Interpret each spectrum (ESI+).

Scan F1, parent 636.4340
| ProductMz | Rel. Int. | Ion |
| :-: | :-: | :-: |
| 636.4354 | 30 | C33H58N5O7+ precursor |
| 523.3502 | 8 | C27H47N4O6+ |
| 510.3386 | 12 |  |
| 509.3331 | 40 | C26H45N4O6+ |
| 481.3396 | 7 | C25H45N4O5+ |
| 397.2948 | 4 |  |
| 396.2904 | 16 | C26H38NO2+ |
| 383.2762 | 6 |  |
| 382.2725 | 27 |  |
| 368.2487 | 3 |  |
| 341.2066 | 5 |  |
| 341.1559 | 4 | C24H21O2+ |
| 302.2085 | 3 |  |
| 299.1970 | 8 | C15H27N2O4+ |
| 297.1822 | 4 |  |
| 270.1889 | 5 |  |
| 269.1869 | 19 | C14H25N2O3+ |
| 241.1930 | 4 |  |
| 227.1728 | 3 |  |
| 217.1554 | 8 | C10H21N2O3+ |
| 210.1447 | 4 | C7H20N3O4+ |
| 209.1370 | 12 |  |
| 209.0820 | 3 |  |
| 208.1343 | 100 | C12H18NO2+ |
| 203.1394 | 14 | C9H19N2O3+ |
| 199.1453 | 8 | C10H19N2O2+ |
| 198.1499 | 3 |  |
| 186.1124 | 3 |  |
| 185.1291 | 15 | C9H17N2O2+ |
| 179.0694 | 3 |  |
| 156.1024 | 7 | C8H14NO2+ |
| 142.0857 | 7 |  |
| 137.0574 | 4 |  |
| 100.1124 | 8 | C6H14N+ |
| 86.0971 | 3 |  |
| 84.0815 | 3 |  |
Call: Likely formula C33H57N5O7 ([M+H]+, ion C33H58N5O7+). Likely class: Peptidomimetics. (p = 0.95). Eluted at 307 s.

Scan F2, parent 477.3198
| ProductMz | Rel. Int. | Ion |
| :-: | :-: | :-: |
| 477.3199 | 100 | C26H46NaO6+ precursor |
| 475.4140 | 4 |  |
| 475.3358 | 2 |  |
| 419.3111 | 1 |  |
| 418.3008 | 3 |  |
| 417.3725 | 2 |  |
| 417.2991 | 15 | C24H42NaO4+ loss of C2H4O2 |
| 366.1981 | 5 |  |
| 365.1954 | 23 | C18H30NaO6+ |
| 306.1782 | 2 |  |
| 305.1727 | 10 | C16H26NaO4+ |
| 253.0681 | 3 | C10H14NaO6+ |
| 193.0496 | 1 |  |
| 172.0696 | 4 |  |
| 171.0658 | 45 | C8H11O4+ |
| 155.0671 | 1 |  |
| 154.0587 | 4 |  |
| 153.0555 | 53 | C8H9O3+ |
| 136.0459 | 1 |  |
| 135.0447 | 7 | C8H7O2+ |
| 125.0604 | 12 | C7H9O2+ |
| 123.0433 | 1 |  |
| 107.0497 | 2 |  |
| 97.0657 | 1 |  |
Call: Likely formula C26H46O6 ([M+Na]+, ion C26H46NaO6+). (p = 0.90). Eluted at 403 s.
Possible structures for C26H46O6 [M+Na]+ (probability): CCCCC(CC)COC(=O)C1CCC(OC(C)=O)CC1C(=O)OCC(CC)CCCC (in silico) 0.06 | CCCCC(CC)COC(=O)C1CC(OC(C)=O)CC(C(=O)OCC(CC)CCCC)C1 (in silico) 0.04 | none of these 0.90

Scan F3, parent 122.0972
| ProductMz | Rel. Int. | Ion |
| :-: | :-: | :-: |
| 122.0969 | 100 | C8H12N+ precursor |
| 120.0817 | 13 |  |
| 108.0751 | 2 |  |
| 107.0735 | 16 | C7H9N+• |
| 106.0662 | 25 | C7H8N+ loss of CH4 |
| 105.0479 | 1 |  |
| 95.0490 | 2 |  |
| 93.0708 | 2 | C7H9+ loss of CH3N |
| 81.0692 | 2 | C6H9+ loss of C2H3N |
| 80.0587 | 5 |  |
| 79.0550 | 6 | C6H7+ loss of C2H5N |
| 77.0397 | 8 | C6H5+ loss of C2H7N |
Call: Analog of 3,5-Dimethylpyridine (Cc1cncc(C)c1); mass difference +14.0157, +CH2. So [M+H]+ of C8H11N. Most simply one more CH2 (methylated form or homolog), position undetermined. The formula is firmer than the structure. Eluted at 538 s.

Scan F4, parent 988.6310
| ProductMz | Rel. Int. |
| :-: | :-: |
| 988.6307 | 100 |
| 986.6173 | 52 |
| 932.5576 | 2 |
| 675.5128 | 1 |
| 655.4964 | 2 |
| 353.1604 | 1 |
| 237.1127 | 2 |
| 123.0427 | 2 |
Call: Not annotated. Eluted at 439 s.

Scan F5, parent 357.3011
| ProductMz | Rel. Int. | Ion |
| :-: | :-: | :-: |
| 355.2826 | 9 |  |
| 340.2992 | 7 |  |
| 339.2901 | 35 | C21H39O3+ loss of H2O |
| 266.2576 | 11 |  |
| 265.2546 | 47 | C18H33O+ loss of C3H8O3 |
| 248.2482 | 8 |  |
| 247.2416 | 48 |  |
| 209.0790 | 16 |  |
| 191.1824 | 11 |  |
| 177.1638 | 8 | C13H21+ |
| 165.1654 | 10 |  |
| 163.1494 | 14 | C12H19+ |
| 151.1474 | 8 |  |
| 149.1327 | 32 | C11H17+ |
| 139.1134 | 14 |  |
| 137.1328 | 11 | C10H17+ |
| 136.1204 | 10 |  |
| 135.1172 | 100 | C10H15+ |
| 125.0953 | 10 |  |
| 123.1178 | 13 | C9H15+ |
| 122.1047 | 12 |  |
| 121.1019 | 97 | C9H13+ |
| 111.1181 | 18 | C8H15+ |
| 111.0799 | 13 | C7H11O+ |
| 109.1023 | 72 | C8H13+ |
| 107.0871 | 46 |  |
| 97.1015 | 37 | C7H13+ |
| 97.0649 | 15 | C6H9O+ |
| 95.0865 | 75 | C7H11+ |
| 93.0708 | 39 | C7H9+ |
| 85.1009 | 7 | C6H13+ |
| 83.0867 | 52 | C6H11+ |
| 81.0715 | 42 |  |
| 79.0551 | 10 |  |
| 72.0820 | 8 |  |
| 69.0712 | 25 |  |
Call: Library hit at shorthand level: MG 18:1 | C21H40O4 | [M+H]+. (monoacylglycerol). Eluted at 365 s.

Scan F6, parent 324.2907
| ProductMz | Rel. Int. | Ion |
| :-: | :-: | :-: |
| 324.2890 | 9 | C20H38NO2+ precursor |
| 307.2714 | 21 |  |
| 306.2797 | 70 | C20H36NO+ loss of H2O |
| 245.2261 | 10 | C18H29+ loss of C2H9NO2 |
| 193.0827 | 9 |  |
| 189.1646 | 10 |  |
| 175.1470 | 11 |  |
| 163.1497 | 11 |  |
| 161.1333 | 24 | C12H17+ |
| 159.1172 | 8 | C12H15+ |
| 147.1168 | 21 | C11H15+ |
| 137.1332 | 15 | C10H17+ |
| 137.0580 | 9 |  |
| 135.1206 | 15 |  |
| 134.1026 | 9 |  |
| 133.1019 | 35 | C10H13+ |
| 123.1176 | 13 | C9H15+ |
| 123.0844 | 13 |  |
| 121.1017 | 26 | C9H13+ |
| 119.0856 | 31 | C9H11+ |
| 111.0803 | 12 | C7H11O+ |
| 109.1022 | 38 | C8H13+ |
| 107.0849 | 25 |  |
| 105.0715 | 20 |  |
| 99.0448 | 8 | C5H7O2+ |
| 97.0644 | 14 | C6H9O+ |
| 95.0865 | 100 | C7H11+ |
| 93.0710 | 26 | C7H9+ |
| 92.0563 | 7 |  |
| 91.0566 | 9 |  |
| 82.0730 | 16 |  |
| 81.0708 | 79 | C6H9+ |
| 79.0552 | 24 | C6H7+ |
| 69.0712 | 8 |  |
| 67.0552 | 16 | C5H7+ |
| 62.0610 | 19 | C2H8NO+ |
Call: The ion is C20H38NO2+. (p = 1.00). Eluted at 334 s.

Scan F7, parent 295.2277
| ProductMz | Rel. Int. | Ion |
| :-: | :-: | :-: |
| 277.2163 | 22 | C18H29O2+ loss of H2O |
| 237.1096 | 9 |  |
| 179.1437 | 53 | C12H19O+ |
| 163.1487 | 11 | C12H19+ |
| 163.1124 | 35 | C11H15O+ |
| 161.1328 | 29 | C12H17+ |
| 153.1282 | 22 | C10H17O+ |
| 151.1125 | 100 | C10H15O+ |
| 149.1315 | 11 |  |
| 147.1178 | 26 | C11H15+ |
| 145.1019 | 8 | C11H13+ |
| 143.0851 | 10 | C11H11+ |
| 137.0955 | 14 |  |
| 135.1171 | 42 | C10H15+ |
| 133.1011 | 26 | C10H13+ |
| 123.0830 | 13 |  |
| 121.1009 | 28 | C9H13+ |
| 119.0869 | 30 | C9H11+ |
| 117.0718 | 8 |  |
| 109.1022 | 32 | C8H13+ |
| 109.0657 | 14 | C7H9O+ |
| 107.0859 | 27 | C8H11+ |
| 107.0499 | 13 | C7H7O+ |
| 105.0703 | 32 | C8H9+ |
| 105.0449 | 10 |  |
| 99.0810 | 16 | C6H11O+ |
| 97.0662 | 23 |  |
| 95.0864 | 38 | C7H11+ |
| 95.0501 | 20 | C6H7O+ |
| 93.0707 | 49 | C7H9+ |
| 91.0545 | 34 | C7H7+ |
| 83.0501 | 17 | C5H7O+ |
| 81.0716 | 21 |  |
| 81.0342 | 9 | C5H5O+ |
| 79.0549 | 28 | C6H7+ |
| 67.0548 | 12 | C5H7+ |
Call: Likely formula C18H30O3 ([M+H]+, ion C18H31O3+). (p = 0.72). Eluted at 310 s.

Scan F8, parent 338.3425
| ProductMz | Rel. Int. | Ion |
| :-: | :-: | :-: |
| 338.3404 | 74 | C22H44NO+ precursor |
| 321.3170 | 32 | C22H41O+ loss of NH3 |
| 303.3043 | 30 | C22H39+ loss of H2O + NH3 |
| 296.3307 | 13 |  |
| 256.2637 | 30 |  |
| 209.0791 | 26 |  |
| 184.1707 | 14 | C11H22NO+ |
| 177.1635 | 14 | C13H21+ |
| 170.1529 | 17 |  |
| 163.1484 | 33 | C12H19+ |
| 156.1408 | 16 |  |
| 149.1335 | 60 | C11H17+ |
| 142.1232 | 21 | C8H16NO+ |
| 139.1114 | 28 | C9H15O+ |
| 137.1329 | 16 | C10H17+ |
| 135.1173 | 83 | C10H15+ |
| 128.1080 | 33 | C7H14NO+ |
| 125.0969 | 44 | C8H13O+ |
| 123.1174 | 34 | C9H15+ |
| 121.1010 | 54 | C9H13+ |
| 121.0624 | 15 |  |
| 114.0911 | 43 | C6H12NO+ |
| 111.1170 | 25 | C8H15+ |
| 111.0809 | 52 | C7H11O+ |
| 109.1033 | 33 |  |
| 107.0864 | 46 | C8H11+ |
| 100.0770 | 46 | C5H10NO+ |
| 97.1020 | 100 | C7H13+ |
| 97.0651 | 48 | C6H9O+ |
| 95.0861 | 55 | C7H11+ |
| 93.0705 | 45 | C7H9+ |
| 86.0615 | 28 |  |
| 85.1024 | 14 | C6H13+ |
| 83.0871 | 72 |  |
| 81.0702 | 41 | C6H9+ |
| 69.0711 | 37 |  |
Call: [M+H]+ of FA 22:1 amide, C22H43NO; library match, given at the level the spectrum supports. The chain is known only by its carbons and double bonds. Belongs to fatty acid amide. Eluted at 414 s.

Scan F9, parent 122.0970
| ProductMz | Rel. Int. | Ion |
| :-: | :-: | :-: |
| 122.0973 | 100 | C8H12N+ precursor |
| 120.0811 | 19 |  |
| 108.0776 | 7 |  |
| 107.0727 | 21 | C7H9N+• |
| 106.0661 | 40 | C7H8N+ loss of CH4 |
| 105.0448 | 4 |  |
| 95.0492 | 9 |  |
| 94.0663 | 3 | C6H8N+ loss of C2H4 |
| 79.0562 | 15 |  |
| 77.0375 | 5 |  |
Call: Likely formula C8H11N ([M+H]+, ion C8H12N+). Likely class: Pyridines and derivatives. (p = 1.00). Eluted at 451 s.
Possible structures for C8H11N [M+H]+ (probability): 2,4,6-Trimethylpyridine, Cc1cc(C)nc(C)c1 0.38 | 2,3,6-trimethylpyridine, Cc1ccc(C)c(C)n1 0.04 | none of these 0.58

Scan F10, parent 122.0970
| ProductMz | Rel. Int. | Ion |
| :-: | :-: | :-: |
| 122.0968 | 100 | C8H12N+ precursor |
| 120.0855 | 6 |  |
| 108.0789 | 5 |  |
| 107.0729 | 33 | C7H9N+• |
| 106.0655 | 26 | C7H8N+ loss of CH4 |
| 105.0451 | 11 |  |
| 95.0497 | 5 |  |
| 79.0553 | 18 | C6H7+ loss of C2H5N |
| 77.0388 | 7 | C6H5+ loss of C2H7N |
Call: The ion is C8H12N+. Likely class: Pyridines and derivatives. (p = 1.00). Eluted at 498 s.

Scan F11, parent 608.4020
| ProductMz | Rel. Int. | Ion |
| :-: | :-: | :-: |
| 608.4047 | 18 | C31H54N5O7+ precursor |
| 496.3237 | 2 |  |
| 495.3188 | 9 | C25H43N4O6+ |
| 482.3067 | 3 |  |
| 481.3032 | 13 | C24H41N4O6+ |
| 467.3227 | 3 |  |
| 355.2437 | 5 |  |
| 354.2393 | 16 | C18H32N3O4+ |
| 340.2251 | 4 | C17H30N3O4+ |
| 297.1823 | 6 | C15H25N2O4+ |
| 288.1927 | 10 | C13H26N3O4+ |
| 271.1660 | 7 | C13H23N2O4+ |
| 269.1869 | 10 | C14H25N2O3+ |
| 257.1501 | 4 |  |
| 241.1920 | 4 |  |
| 226.1450 | 3 |  |
| 210.1445 | 2 |  |
| 209.1374 | 14 |  |
| 208.1340 | 100 | C12H18NO2+ |
| 198.1507 | 2 |  |
| 175.1083 | 8 | C7H15N2O3+ |
| 157.0968 | 12 | C7H13N2O2+ |
| 143.0821 | 7 | C6H11N2O2+ |
| 114.0556 | 3 |  |
| 100.1129 | 5 | C6H14N+ |
Call: Likely formula C31H53N5O7 ([M+H]+, ion C31H54N5O7+). Likely class: Peptidomimetics. (p = 0.99). Eluted at 286 s.

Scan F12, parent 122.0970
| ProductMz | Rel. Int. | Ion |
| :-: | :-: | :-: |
| 122.0966 | 100 | C8H12N+ precursor |
| 120.0810 | 13 |  |
| 108.0764 | 4 |  |
| 107.0727 | 26 | C7H9N+• |
| 106.0659 | 37 | C7H8N+ loss of CH4 |
| 105.0458 | 8 |  |
| 96.0499 | 3 |  |
| 95.0490 | 6 |  |
| 81.0705 | 3 | C6H9+ loss of C2H3N |
| 80.0490 | 3 | C5H6N+ loss of C3H6 |
| 79.0552 | 17 | C6H7+ loss of C2H5N |
| 77.0405 | 4 |  |
| 66.0479 | 3 |  |
Call: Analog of 3,5-Dimethylpyridine (Cc1cncc(C)c1); mass difference +14.0157, +CH2. Ion C8H12N+, neutral C8H11N. Reads as one more CH2 (methylated form or homolog). The scaffold is a hypothesis. Eluted at 554 s.

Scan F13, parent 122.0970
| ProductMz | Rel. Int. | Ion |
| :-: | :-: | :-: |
| 122.0971 | 100 | C8H12N+ precursor |
| 120.0807 | 9 |  |
| 107.0728 | 19 | C7H9N+• |
| 106.0656 | 19 | C7H8N+ loss of CH4 |
| 105.0458 | 11 |  |
| 101.9978 | 2 |  |
| 95.0519 | 3 |  |
| 81.0710 | 4 | C6H9+ loss of C2H3N |
| 80.0562 | 3 |  |
| 79.0545 | 6 | C6H7+ loss of C2H5N |
| 77.0390 | 2 | C6H5+ loss of C2H7N |
Call: Likely formula C8H11N ([M+H]+, ion C8H12N+). Likely class: Pyridines and derivatives. (p = 1.00). Eluted at 532 s.
Possible structures for C8H11N [M+H]+ (probability): 2,4,6-Trimethylpyridine, Cc1cc(C)nc(C)c1 0.38 | 2,3,6-trimethylpyridine, Cc1ccc(C)c(C)n1 0.04 | none of these 0.58

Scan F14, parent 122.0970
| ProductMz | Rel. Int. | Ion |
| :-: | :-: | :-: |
| 122.0971 | 100 | C8H12N+ precursor |
| 120.0814 | 9 |  |
| 108.0760 | 3 |  |
| 107.0740 | 19 | C7H9N+• |
| 106.0652 | 27 | C7H8N+ loss of CH4 |
| 105.0462 | 9 |  |
| 81.0743 | 2 |  |
| 80.0522 | 2 |  |
| 79.0548 | 15 | C6H7+ loss of C2H5N |
| 77.0379 | 3 | C6H5+ loss of C2H7N |
Call: The ion is C8H12N+. Likely class: Pyridines and derivatives. (p = 1.00). Eluted at 499 s.

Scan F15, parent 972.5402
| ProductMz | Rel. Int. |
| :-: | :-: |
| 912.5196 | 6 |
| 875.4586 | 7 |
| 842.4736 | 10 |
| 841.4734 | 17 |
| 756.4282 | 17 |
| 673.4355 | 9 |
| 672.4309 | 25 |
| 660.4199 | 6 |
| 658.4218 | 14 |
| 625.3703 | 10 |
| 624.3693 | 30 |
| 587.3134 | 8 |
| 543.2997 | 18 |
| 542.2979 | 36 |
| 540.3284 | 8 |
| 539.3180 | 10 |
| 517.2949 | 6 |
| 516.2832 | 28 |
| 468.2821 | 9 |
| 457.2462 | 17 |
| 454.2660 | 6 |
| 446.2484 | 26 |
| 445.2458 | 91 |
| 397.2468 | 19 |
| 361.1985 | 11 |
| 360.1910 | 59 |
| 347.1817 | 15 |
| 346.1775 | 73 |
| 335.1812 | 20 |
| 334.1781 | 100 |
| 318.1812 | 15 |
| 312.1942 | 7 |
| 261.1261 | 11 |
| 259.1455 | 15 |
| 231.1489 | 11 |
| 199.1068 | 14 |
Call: No confident match or formula. Eluted at 318 s.

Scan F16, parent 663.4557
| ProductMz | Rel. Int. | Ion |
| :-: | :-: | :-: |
| 663.4572 | 14 | C42H64O4P+ precursor |
| 609.4003 | 4 |  |
| 608.3959 | 18 |  |
| 607.3936 | 35 | C38H56O4P+ loss of C4H8 |
| 553.3378 | 5 |  |
| 552.3334 | 27 |  |
| 551.3297 | 67 | C34H48O4P+ |
| 497.2761 | 5 |  |
| 496.2706 | 34 |  |
| 495.2679 | 100 | C30H40O4P+ |
| 440.2076 | 7 |  |
| 439.2050 | 37 | C26H32O4P+ |
| 384.1455 | 2 |  |
| 383.1414 | 8 | C22H24O4P+ |
Call: [M+H]+ of Tris(2,4-di-tert-butylphenyl)phosphate (C42H63O4P); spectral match. CC(C)(C)c1ccc(OP(=O)(Oc2ccc(C(C)(C)C)cc2C(C)(C)C)Oc2ccc(C(C)(C)C)cc2C(C)(C)C)c(C(C)(C)C)c1. Compound class: Organic acids and derivatives / Organic phosphoric acids and derivatives. Eluted at 518 s.

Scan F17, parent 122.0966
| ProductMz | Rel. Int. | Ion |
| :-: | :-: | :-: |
| 122.0968 | 100 | C8H12N+ precursor |
| 120.0812 | 16 |  |
| 110.0601 | 3 |  |
| 108.0717 | 2 |  |
| 107.0727 | 42 | C7H9N+• |
| 107.0514 | 3 |  |
| 106.0655 | 25 | C7H8N+ loss of CH4 |
| 105.0453 | 7 |  |
| 94.0665 | 3 |  |
| 92.0509 | 4 |  |
| 80.0498 | 3 | C5H6N+ loss of C3H6 |
| 79.0548 | 16 | C6H7+ loss of C2H5N |
| 77.0394 | 6 | C6H5+ loss of C2H7N |
| 65.0387 | 2 | C5H5+ loss of C3H7N |
Call: The ion is C8H12N+. Likely class: Pyridines and derivatives. (p = 1.00). Eluted at 464 s.

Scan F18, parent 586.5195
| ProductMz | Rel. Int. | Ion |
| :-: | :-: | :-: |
| 325.2944 | 4 |  |
| 324.2907 | 19 | C20H38NO2+ |
| 308.2867 | 2 |  |
| 307.2824 | 22 |  |
| 306.2798 | 100 | C20H36NO+ |
Call: Likely formula C38H67NO3 ([M+H]+, ion C38H68NO3+). Likely class: Fatty Acyls. (p = 0.94). Eluted at 493 s.
Possible structures for C38H67NO3 [M+H]+ (probability): CCCCCC=CCC=CCCCCCCCC(=O)NCCOC(=O)CCCCCCCC=CCC=CCCCCC (in silico) 0.18 | CCCCCC=CCC=CCCCCCCCC(=O)N(CCO)C(=O)CCCCCCCC=CCC=CCCCCC 0.04 | none of these 0.78

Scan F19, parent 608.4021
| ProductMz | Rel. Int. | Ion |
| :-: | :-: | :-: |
| 608.4017 | 12 | C31H54N5O7+ precursor |
| 580.4084 | 5 | C30H54N5O6+ loss of CO |
| 496.3163 | 5 |  |
| 495.3174 | 20 | C25H43N4O6+ |
| 467.3222 | 3 |  |
| 467.2857 | 3 |  |
| 355.2405 | 4 | C22H31N2O2+ |
| 354.2418 | 11 |  |
| 353.2009 | 3 |  |
| 340.2200 | 4 |  |
| 335.2212 | 4 |  |
| 321.1697 | 3 |  |
| 303.3102 | 9 |  |
| 302.3073 | 22 | C18H40NO2+ |
| 297.1865 | 5 | C20H25O2+ |
| 296.1533 | 4 |  |
| 295.1139 | 3 |  |
| 285.3009 | 10 |  |
| 284.2964 | 37 | C18H38NO+ |
| 271.1707 | 4 |  |
| 269.1870 | 7 | C14H25N2O3+ |
| 237.1108 | 5 |  |
| 213.0668 | 3 |  |
| 210.1365 | 3 |  |
| 209.1373 | 15 |  |
| 209.0759 | 4 |  |
| 208.1338 | 100 | C12H18NO2+ |
| 199.1449 | 5 | C10H19N2O2+ |
| 197.0801 | 4 |  |
| 181.0811 | 4 |  |
| 175.1089 | 22 | C7H15N2O3+ |
| 157.0964 | 9 |  |
| 137.0599 | 3 |  |
| 123.0828 | 4 |  |
| 123.0425 | 7 |  |
| 95.0865 | 3 |  |
Call: Likely formula C31H53N5O7 ([M+H]+, ion C31H54N5O7+). Likely class: Peptidomimetics. (p = 0.98). Eluted at 280 s.
Possible structures for C31H53N5O7 [M+H]+ (probability): CCC(C)C1NC(=O)C2CCCCN2C(=O)C(C(C)CC)OC(=O)CCNC(=O)C(C)N(C)C(=O)C(C(C)C)N(C)C1=O 0.10 | Roseocardin, CCC(C)C1NC(=O)C2C(C)CCN2C(=O)C(CC(C)C)OC(=O)CCNC(=O)C(C)N(C)C(=O)C(C(C)C)N(C)C1=O 0.07 | CCC(C)C1NC(=O)C2NC(CC2C)C(=O)C(CC(C)C)OC(=O)CCNC(=O)C(C)N(C)C(=O)C(C(C)C)N(C)C1=O 0.03 | none of these 0.80

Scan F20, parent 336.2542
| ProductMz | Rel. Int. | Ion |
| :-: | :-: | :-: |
| 336.2541 | 43 | C20H34NO3+ precursor |
| 225.1342 | 16 |  |
| 224.1290 | 100 | C12H18NO3+ |
| 209.0790 | 7 |  |
| 205.0170 | 5 |  |
| 203.0190 | 6 |  |
| 199.0261 | 11 |  |
| 199.0023 | 7 |  |
| 195.0875 | 12 |  |
| 189.0051 | 22 |  |
| 185.0083 | 6 |  |
| 184.9857 | 11 |  |
| 183.0332 | 8 |  |
| 181.0244 | 8 |  |
| 174.9889 | 17 |  |
| 170.9956 | 6 |  |
| 169.0153 | 14 |  |
| 167.0394 | 7 |  |
| 167.0071 | 7 |  |
| 157.0151 | 9 |  |
| 155.0018 | 8 |  |
| 153.0589 | 6 |  |
| 153.0217 | 7 |  |
| 151.1513 | 5 |  |
| 142.9980 | 15 |  |
| 142.1241 | 7 | C8H16NO+ |
| 140.9840 | 6 |  |
| 137.0934 | 6 |  |
| 130.9999 | 8 |  |
| 123.0801 | 30 | C8H11O+ |
| 121.1007 | 12 | C9H13+ |
| 111.0819 | 10 |  |
| 109.1013 | 14 | C8H13+ |
| 95.0867 | 9 | C7H11+ |
| 81.0699 | 6 | C6H9+ |
| 69.0710 | 9 | C5H9+ |
Call: The ion is C20H34NO3+. (p = 0.97). Eluted at 362 s.

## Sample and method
Organism or sample type: Pyrenochaeta gentianicola
MS platform: impact HD
Preparation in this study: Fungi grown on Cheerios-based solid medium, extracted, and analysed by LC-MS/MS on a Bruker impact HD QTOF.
Medium: Cheerios-based medium
Material: fungal culture extract
Dataset: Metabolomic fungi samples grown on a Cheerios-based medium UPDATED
